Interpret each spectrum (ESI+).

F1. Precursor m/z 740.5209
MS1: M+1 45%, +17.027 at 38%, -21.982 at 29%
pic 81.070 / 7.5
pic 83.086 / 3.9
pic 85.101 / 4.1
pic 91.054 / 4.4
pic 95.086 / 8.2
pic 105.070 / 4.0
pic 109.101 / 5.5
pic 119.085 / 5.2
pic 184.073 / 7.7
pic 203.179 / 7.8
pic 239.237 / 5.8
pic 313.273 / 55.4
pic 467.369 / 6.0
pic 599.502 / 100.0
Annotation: Ion formula C41H75NO8P+; adduct and structure open. Likely class: Glycerophospholipids. Estimated probability 1.00. It comes off at 20.8 min. Energy setting: 25.

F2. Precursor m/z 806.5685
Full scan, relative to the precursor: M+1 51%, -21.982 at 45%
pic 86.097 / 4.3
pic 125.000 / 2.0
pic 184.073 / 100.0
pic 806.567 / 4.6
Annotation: Lipid PC 38:6 (C46H80NO8P, [M+H]+); chains and positions are not fixed. Estimated probability 0.97. It comes off at 20.8 min. Energy setting: 25.

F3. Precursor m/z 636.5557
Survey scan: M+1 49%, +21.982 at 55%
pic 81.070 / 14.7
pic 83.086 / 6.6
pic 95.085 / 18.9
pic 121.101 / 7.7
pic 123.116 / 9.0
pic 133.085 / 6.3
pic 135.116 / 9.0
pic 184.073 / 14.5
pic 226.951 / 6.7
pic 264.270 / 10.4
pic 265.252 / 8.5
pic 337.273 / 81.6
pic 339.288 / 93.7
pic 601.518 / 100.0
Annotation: Head-group and chain ions give diacylglycerol: DG 18:1_18:2, C39H70O5, [M+NH4]+. It comes off at 20.8 min. Energy setting: 25.

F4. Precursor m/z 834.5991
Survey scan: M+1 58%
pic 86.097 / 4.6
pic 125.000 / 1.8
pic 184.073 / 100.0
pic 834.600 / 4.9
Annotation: Ion C48H85NO8P+, likely [M+H]+ of C48H84NO8P; structure open. Likely class: Glycerophospholipids. Estimated probability 1.00. It comes off at 20.9 min. Energy setting: 25.

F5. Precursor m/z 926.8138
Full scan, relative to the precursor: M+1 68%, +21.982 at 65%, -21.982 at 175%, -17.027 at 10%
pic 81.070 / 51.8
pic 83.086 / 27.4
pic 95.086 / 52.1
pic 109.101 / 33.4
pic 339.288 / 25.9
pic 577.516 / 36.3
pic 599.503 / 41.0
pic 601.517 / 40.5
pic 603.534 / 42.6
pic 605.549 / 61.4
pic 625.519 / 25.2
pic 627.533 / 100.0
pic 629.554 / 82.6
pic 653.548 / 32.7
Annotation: Level 3: TG 56:5 | C59H104O6 | [M+NH4]+. It comes off at 20.9 min. Energy setting: 25.

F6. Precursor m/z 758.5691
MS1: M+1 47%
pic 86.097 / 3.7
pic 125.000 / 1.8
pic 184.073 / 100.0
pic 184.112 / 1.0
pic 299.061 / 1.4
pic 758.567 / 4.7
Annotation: Lipid: PC 34:2 (C42H80NO8P, [M+H]+). It comes off at 20.8 min. Energy setting: 25.

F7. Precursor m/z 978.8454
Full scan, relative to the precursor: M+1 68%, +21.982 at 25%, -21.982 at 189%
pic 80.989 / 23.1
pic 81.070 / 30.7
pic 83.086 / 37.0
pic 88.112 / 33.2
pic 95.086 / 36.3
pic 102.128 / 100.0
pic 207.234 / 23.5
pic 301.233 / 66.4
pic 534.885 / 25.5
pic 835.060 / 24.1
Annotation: Ion formula C63H112NO6+; adduct and structure open. Estimated probability 0.91. It comes off at 20.8 min. Energy setting: 25.

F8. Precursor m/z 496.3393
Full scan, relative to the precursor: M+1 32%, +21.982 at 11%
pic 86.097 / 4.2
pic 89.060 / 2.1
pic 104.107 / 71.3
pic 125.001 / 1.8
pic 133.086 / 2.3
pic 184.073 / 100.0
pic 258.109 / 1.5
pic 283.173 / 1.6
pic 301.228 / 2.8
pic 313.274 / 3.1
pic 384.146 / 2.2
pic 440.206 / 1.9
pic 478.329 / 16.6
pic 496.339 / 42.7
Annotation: lysophosphatidylcholine; LPC 16:0; C24H50NO7P; [M+H]+. It comes off at 20.8 min. Energy setting: 25.

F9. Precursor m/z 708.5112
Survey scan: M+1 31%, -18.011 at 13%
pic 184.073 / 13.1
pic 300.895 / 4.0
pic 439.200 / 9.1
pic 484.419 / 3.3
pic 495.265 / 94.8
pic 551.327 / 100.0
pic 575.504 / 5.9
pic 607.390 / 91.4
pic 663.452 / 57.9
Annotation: No confident match or formula. It comes off at 20.8 min. Energy setting: 25.

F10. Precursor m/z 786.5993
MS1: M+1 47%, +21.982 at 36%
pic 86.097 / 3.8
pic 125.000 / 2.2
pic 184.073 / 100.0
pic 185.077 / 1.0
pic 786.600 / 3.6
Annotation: Ion formula C44H85NO8P+; adduct and structure open. Likely class: Glycerophospholipids. Estimated probability 1.00. It comes off at 20.9 min. Energy setting: 25.

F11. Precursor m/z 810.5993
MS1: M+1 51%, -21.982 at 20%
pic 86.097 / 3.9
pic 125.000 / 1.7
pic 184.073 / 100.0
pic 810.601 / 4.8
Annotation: Ion C46H85NO8P+, likely [M+H]+ of C46H84NO8P; structure open. Likely class: Glycerophospholipids. Estimated probability 1.00. It comes off at 20.9 min. Energy setting: 25.

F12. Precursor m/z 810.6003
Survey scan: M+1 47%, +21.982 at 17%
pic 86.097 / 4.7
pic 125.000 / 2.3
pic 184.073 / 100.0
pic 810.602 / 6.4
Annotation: Ion C46H85NO8P+, likely [M+H]+ of C46H84NO8P; structure open. Likely class: Glycerophospholipids. Estimated probability 1.00. It comes off at 20.8 min. Energy setting: 25.

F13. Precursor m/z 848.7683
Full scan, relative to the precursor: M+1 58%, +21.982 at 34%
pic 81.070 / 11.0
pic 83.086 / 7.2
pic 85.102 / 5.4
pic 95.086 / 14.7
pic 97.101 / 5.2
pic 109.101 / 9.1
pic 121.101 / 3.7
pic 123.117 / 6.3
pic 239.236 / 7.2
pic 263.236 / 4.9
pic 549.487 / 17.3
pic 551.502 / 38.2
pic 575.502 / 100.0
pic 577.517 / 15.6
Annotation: triacylglycerol; TG 50:2; C53H98O6; [M+NH4]+. It comes off at 20.8 min. Energy setting: 25.

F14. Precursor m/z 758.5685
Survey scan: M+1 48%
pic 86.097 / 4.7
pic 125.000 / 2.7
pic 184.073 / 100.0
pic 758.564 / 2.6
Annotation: Lipid PC 34:2 (C42H80NO8P, [M+H]+); chains and positions are not fixed. Estimated probability 0.99. It comes off at 20.9 min. Energy setting: 25.

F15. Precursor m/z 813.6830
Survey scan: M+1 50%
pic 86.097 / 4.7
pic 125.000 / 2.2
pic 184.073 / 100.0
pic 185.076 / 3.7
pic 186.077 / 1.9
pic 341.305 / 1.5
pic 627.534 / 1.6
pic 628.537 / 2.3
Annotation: Lipid: SM 42:2;O2 (C47H93N2O6P, [M+H]+). It comes off at 20.8 min. Energy setting: 25.

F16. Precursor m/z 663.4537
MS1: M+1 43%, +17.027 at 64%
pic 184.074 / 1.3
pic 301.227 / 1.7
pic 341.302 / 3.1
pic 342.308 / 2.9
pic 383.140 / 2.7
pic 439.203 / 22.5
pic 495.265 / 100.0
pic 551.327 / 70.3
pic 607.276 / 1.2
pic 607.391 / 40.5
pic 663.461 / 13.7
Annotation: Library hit: Tris(2,4-di-tert-butylphenyl)phosphate; C42H63O4P; [M+H]+; CC(C)(C)c1ccc(OP(=O)(Oc2ccc(C(C)(C)C)cc2C(C)(C)C)Oc2ccc(C(C)(C)C)cc2C(C)(C)C)c(C(C)(C)C)c1. (Organic acids and derivatives / Organic phosphoric acids and derivatives). It comes off at 20.8 min. Energy setting: 25.

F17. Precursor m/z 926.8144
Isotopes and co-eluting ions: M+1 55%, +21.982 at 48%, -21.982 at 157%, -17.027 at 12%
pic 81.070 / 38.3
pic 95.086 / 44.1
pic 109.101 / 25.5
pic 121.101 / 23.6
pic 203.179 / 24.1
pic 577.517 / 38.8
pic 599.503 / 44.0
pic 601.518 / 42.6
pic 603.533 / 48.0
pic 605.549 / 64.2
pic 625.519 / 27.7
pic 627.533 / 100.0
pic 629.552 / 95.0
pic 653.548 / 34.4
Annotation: [M+NH4]+ of TG 56:5, C59H104O6 (rule-based lipid annotation). It comes off at 20.7 min. Energy setting: 25.

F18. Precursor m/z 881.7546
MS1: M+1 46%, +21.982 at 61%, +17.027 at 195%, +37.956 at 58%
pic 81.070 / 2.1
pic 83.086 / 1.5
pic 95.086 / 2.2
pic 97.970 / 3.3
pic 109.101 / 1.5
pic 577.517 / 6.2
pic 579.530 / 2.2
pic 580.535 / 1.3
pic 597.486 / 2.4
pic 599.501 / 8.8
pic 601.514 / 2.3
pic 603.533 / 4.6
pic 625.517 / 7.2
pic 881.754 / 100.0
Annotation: Ion C55H102NaO6+, likely [M+Na]+ of C55H102O6; structure open. Likely class: Glycerolipids. Estimated probability 0.92. It comes off at 20.7 min. Energy setting: 25.

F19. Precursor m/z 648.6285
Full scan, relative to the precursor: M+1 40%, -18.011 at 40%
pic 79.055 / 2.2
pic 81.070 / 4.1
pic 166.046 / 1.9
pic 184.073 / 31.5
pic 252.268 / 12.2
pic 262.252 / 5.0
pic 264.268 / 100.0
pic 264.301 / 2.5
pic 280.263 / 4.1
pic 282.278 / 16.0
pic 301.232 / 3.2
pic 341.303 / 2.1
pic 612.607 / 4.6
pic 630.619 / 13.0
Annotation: Fragments are those of a ceramide. Mass fits Cer 18:1;O2/24:1, C42H81NO3, as [M+H]+. Double-bond positions are not determined. It comes off at 20.9 min. Energy setting: 25.

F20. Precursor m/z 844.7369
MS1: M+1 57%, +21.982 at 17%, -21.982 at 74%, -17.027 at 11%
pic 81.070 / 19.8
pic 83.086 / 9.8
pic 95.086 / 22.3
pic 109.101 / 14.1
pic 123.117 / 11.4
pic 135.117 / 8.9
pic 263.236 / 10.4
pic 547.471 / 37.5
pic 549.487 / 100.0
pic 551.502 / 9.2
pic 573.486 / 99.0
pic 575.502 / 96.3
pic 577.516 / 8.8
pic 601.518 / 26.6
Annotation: [M+NH4]+ of TG 50:4, C53H94O6 (rule-based lipid annotation). It comes off at 20.9 min. Energy setting: 25.

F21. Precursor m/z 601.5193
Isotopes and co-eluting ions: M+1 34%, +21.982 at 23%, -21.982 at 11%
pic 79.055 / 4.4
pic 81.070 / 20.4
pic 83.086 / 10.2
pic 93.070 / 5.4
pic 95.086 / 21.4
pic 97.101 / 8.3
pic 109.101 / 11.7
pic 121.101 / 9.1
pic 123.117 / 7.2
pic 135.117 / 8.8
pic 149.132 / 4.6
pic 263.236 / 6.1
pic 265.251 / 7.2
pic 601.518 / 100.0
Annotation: Ion C39H69O4+, likely [M+H-H2O]+ of C39H70O5; structure open. Likely class: Glycerolipids. Estimated probability 0.95. It comes off at 20.9 min. Energy setting: 25.

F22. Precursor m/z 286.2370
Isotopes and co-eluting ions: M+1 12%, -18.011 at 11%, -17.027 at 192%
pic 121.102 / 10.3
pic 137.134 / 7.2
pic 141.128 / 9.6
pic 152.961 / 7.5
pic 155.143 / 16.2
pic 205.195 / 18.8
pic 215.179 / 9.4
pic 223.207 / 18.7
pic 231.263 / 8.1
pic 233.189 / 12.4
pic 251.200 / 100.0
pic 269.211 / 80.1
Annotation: Ion C16H32NO3+, likely [M+NH4]+ of C16H28O3; structure open. Estimated probability 0.85. It comes off at 20.7 min. Energy setting: 25.

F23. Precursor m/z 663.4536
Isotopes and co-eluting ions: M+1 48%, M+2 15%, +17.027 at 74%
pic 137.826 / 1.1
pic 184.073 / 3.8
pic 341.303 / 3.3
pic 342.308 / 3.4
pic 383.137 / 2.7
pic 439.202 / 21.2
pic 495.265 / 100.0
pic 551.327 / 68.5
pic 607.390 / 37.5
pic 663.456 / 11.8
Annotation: C42H63O4P, seen as [M+H]+. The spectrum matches Tris(2,4-di-tert-butylphenyl)phosphate, CC(C)(C)c1ccc(OP(=O)(Oc2ccc(C(C)(C)C)cc2C(C)(C)C)Oc2ccc(C(C)(C)C)cc2C(C)(C)C)c(C(C)(C)C)c1 (MSI level 2). Compound class: Organic phosphoric acids and derivatives. It comes off at 20.9 min. Energy setting: 25.

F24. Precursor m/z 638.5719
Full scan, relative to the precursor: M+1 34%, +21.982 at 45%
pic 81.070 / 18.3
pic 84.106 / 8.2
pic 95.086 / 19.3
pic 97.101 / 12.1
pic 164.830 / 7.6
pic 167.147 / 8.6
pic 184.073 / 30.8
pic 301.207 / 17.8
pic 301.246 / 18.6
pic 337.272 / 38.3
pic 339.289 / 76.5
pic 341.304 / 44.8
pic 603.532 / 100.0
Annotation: Fragments are those of a diacylglycerol. Mass fits DG 36:2, C39H72O5, as [M+NH4]+. It comes off at 20.8 min. Energy setting: 25.

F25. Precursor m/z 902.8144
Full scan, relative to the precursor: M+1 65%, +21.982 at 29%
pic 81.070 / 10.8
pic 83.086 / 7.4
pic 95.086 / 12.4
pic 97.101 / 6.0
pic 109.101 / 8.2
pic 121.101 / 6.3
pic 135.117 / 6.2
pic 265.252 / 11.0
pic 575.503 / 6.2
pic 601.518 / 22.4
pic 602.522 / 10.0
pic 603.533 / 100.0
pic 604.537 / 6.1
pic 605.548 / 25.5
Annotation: triacylglycerol; TG 54:3; C57H104O6; [M+NH4]+. It comes off at 20.7 min. Energy setting: 25.

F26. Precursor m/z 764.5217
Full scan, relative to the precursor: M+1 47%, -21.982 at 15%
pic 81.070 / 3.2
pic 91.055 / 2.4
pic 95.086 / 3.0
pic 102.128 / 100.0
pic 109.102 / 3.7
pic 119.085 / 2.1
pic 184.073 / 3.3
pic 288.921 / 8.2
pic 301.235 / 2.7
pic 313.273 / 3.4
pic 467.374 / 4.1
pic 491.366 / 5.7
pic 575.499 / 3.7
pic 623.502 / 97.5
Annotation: Lipid: PE 38:6 (C43H74NO8P, [M+H]+). It comes off at 20.8 min. Energy setting: 25.

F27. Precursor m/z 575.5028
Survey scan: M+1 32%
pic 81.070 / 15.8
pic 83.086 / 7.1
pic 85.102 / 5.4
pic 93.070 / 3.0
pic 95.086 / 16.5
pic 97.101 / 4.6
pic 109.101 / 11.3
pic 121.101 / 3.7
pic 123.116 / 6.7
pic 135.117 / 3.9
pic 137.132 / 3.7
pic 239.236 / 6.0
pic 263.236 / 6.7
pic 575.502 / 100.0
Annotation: Ion formula C37H67O4+; adduct and structure open. Likely class: Glycerolipids. Estimated probability 1.00. It comes off at 20.8 min. Energy setting: 25.

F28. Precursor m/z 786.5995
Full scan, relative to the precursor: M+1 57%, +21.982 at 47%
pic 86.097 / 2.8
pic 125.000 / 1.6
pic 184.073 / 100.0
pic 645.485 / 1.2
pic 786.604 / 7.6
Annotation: Ion formula C44H85NO8P+; adduct and structure open. Likely class: Glycerophospholipids. Estimated probability 1.00. It comes off at 20.7 min. Energy setting: 25.

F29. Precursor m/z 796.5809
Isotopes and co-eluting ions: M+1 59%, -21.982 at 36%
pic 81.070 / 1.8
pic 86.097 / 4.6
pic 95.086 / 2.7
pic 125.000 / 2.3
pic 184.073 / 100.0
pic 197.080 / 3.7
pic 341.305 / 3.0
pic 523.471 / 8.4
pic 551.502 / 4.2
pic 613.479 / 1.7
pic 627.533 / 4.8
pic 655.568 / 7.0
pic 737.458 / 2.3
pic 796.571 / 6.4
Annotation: Ion formula C45H83NO8P+; adduct and structure open. Likely class: Glycerophospholipids. Estimated probability 1.00. It comes off at 20.9 min. Energy setting: 25.

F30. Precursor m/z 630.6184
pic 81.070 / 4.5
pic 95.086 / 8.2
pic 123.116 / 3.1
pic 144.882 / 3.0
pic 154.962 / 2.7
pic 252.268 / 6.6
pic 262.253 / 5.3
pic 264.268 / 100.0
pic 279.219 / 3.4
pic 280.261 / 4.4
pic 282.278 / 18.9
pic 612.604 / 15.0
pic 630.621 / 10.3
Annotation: Lipid: Cer 18:1;O2/24:1 (C42H81NO3, [M+H-H2O]+). Double-bond positions are not determined. It comes off at 20.9 min. Energy setting: 25.

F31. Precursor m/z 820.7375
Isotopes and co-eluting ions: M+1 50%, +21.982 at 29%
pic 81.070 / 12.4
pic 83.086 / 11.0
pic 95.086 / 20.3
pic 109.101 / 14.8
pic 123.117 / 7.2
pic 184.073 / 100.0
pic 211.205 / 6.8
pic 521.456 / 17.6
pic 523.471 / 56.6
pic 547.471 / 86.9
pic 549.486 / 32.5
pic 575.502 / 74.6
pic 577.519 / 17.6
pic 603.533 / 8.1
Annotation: Lipid: TG 48:2 (C51H94O6, [M+NH4]+). It comes off at 20.8 min. Energy setting: 25.

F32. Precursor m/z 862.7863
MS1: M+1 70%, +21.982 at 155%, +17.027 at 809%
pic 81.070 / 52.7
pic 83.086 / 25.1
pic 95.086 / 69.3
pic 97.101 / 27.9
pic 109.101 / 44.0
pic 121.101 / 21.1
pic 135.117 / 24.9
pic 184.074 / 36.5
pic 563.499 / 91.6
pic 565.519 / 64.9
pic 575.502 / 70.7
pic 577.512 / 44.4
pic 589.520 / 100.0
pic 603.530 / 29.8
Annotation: triacylglycerol; TG 51:2; C54H100O6; [M+NH4]+. It comes off at 20.8 min. Energy setting: 25.

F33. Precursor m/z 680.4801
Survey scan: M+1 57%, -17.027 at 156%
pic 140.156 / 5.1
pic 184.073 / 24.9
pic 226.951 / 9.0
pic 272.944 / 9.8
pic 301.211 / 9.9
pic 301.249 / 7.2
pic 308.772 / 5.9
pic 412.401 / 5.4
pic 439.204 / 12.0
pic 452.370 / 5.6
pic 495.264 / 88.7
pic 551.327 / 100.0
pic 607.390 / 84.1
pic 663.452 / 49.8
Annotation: Ion formula C42H67NO4P+; adduct and structure open. This ion alone may not settle the call. Estimated probability 0.97. It comes off at 20.9 min. Energy setting: 25.

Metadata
Instrument: Thermo Q Exactive Plus Orbitrap
Method: positive mode, reversed phase C18
Run type: pooled QC
This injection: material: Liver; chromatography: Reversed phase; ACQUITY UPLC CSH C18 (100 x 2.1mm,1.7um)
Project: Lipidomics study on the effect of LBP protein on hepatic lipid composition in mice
